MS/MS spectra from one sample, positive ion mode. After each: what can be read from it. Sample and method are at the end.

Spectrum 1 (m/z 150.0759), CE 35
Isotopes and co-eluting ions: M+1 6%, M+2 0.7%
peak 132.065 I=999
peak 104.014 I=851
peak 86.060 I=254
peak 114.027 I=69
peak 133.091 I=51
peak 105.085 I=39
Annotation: The ion is C5H12NO4+. Eluted at 5.9 min.
Assigned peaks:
  m/z 132.065 C5H10NO3+ (loss of H2O)
  m/z 86.060 C4H8NO+ (loss of CH2O2 + H2O)
Structure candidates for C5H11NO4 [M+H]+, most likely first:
  4-amino-4-deoxy-arabinopyranose, NC1COC(O)C(O)C1O: 0.25
  something else: 0.75

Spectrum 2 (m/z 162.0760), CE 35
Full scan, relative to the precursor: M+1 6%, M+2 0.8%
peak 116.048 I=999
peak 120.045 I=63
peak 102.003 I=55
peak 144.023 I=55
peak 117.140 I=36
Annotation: The ion is C6H12NO4+. Eluted at 10.7 min.

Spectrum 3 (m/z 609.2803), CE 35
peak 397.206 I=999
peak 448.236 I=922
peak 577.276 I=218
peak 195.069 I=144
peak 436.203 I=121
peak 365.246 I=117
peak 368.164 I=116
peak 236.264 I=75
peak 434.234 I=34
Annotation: [M+H]+ of C33H40N2O9: Reserpine, COC(=O)C1C2CC3c4[nH]c5cc(OC)ccc5c4CCN3CC2CC(OC(=O)c2cc(OC)c(OC)c(OC)c2)C1OC. Likely class: Yohimbine alkaloids. Eluted at 11.5 min.
Assigned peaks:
  m/z 368.164 C25H22NO2+
Structure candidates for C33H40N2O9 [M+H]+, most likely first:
  Reserpine, COC(=O)C1C2CC3c4[nH]c5cc(OC)ccc5c4CCN3CC2CC(OC(=O)c2cc(OC)c(OC)c(OC)c2)C1OC: 0.92
  something else: 0.08

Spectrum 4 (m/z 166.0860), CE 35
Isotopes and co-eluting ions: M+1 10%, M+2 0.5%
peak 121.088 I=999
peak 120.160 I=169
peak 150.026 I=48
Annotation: The ion is C9H12NO2+. Eluted at 15.1 min.

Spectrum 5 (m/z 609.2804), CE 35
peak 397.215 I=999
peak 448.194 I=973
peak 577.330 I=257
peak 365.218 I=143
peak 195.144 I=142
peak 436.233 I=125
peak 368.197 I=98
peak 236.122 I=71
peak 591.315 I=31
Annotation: Reserpine, COC(=O)C1C2CC3c4[nH]c5cc(OC)ccc5c4CCN3CC2CC(OC(=O)c2cc(OC)c(OC)c(OC)c2)C1OC or a close isomer (C33H40N2O9, [M+H]+). Likely class: Corynanthean-type alkaloids. Eluted at 20.8 min.
Assigned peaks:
  m/z 436.233 C23H34NO7+
  m/z 365.218 C17H33O8+
Structure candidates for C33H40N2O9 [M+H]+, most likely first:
  Reserpine, COC(=O)C1C2CC3c4[nH]c5cc(OC)ccc5c4CCN3CC2CC(OC(=O)c2cc(OC)c(OC)c(OC)c2)C1OC: 0.44
  Methoserpidine, COC(=O)C1C2CC3c4[nH]c5ccc(OC)cc5c4CCN3CC2CC(OC(=O)c2cc(OC)c(OC)c(OC)c2)C1OC: 0.18
  something else: 0.38

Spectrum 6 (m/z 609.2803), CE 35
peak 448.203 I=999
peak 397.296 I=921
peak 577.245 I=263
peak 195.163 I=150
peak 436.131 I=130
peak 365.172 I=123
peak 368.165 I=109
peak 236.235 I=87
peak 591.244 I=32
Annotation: Reserpine, COC(=O)C1C2CC3c4[nH]c5cc(OC)ccc5c4CCN3CC2CC(OC(=O)c2cc(OC)c(OC)c(OC)c2)C1OC or a close isomer (C33H40N2O9, [M+H]+). Eluted at 23.8 min.
Assigned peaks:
  m/z 368.165 C25H22NO2+
  m/z 236.235 C16H30N+
Structure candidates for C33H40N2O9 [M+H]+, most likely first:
  Reserpine, COC(=O)C1C2CC3c4[nH]c5cc(OC)ccc5c4CCN3CC2CC(OC(=O)c2cc(OC)c(OC)c(OC)c2)C1OC: 0.44
  Methoserpidine, COC(=O)C1C2CC3c4[nH]c5ccc(OC)cc5c4CCN3CC2CC(OC(=O)c2cc(OC)c(OC)c(OC)c2)C1OC: 0.25
  something else: 0.31

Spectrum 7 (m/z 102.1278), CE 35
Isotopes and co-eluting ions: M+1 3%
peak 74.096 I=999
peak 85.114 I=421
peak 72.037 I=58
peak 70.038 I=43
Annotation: The ion is C6H16N+. Likely class: Organonitrogen compounds. Eluted at 25.9 min.
Assigned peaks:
  m/z 74.096 C4H12N+ (loss of C2H4)
Structure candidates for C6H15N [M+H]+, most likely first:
  Triethylamine, CCN(CC)CC: 0.46
  hexylamine, CCCCCCN: 0.11
  something else: 0.43

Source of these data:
Organism listed for the study: Cucurbita maxima
Instrument: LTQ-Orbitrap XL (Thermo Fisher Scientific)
This injection: isolate: KDRI2022_SE67_CM0001; organism: Cucurbita maxima; tissue: fruit; treatment: raw
Project: LC-MS analysis of boiled squash
Accession: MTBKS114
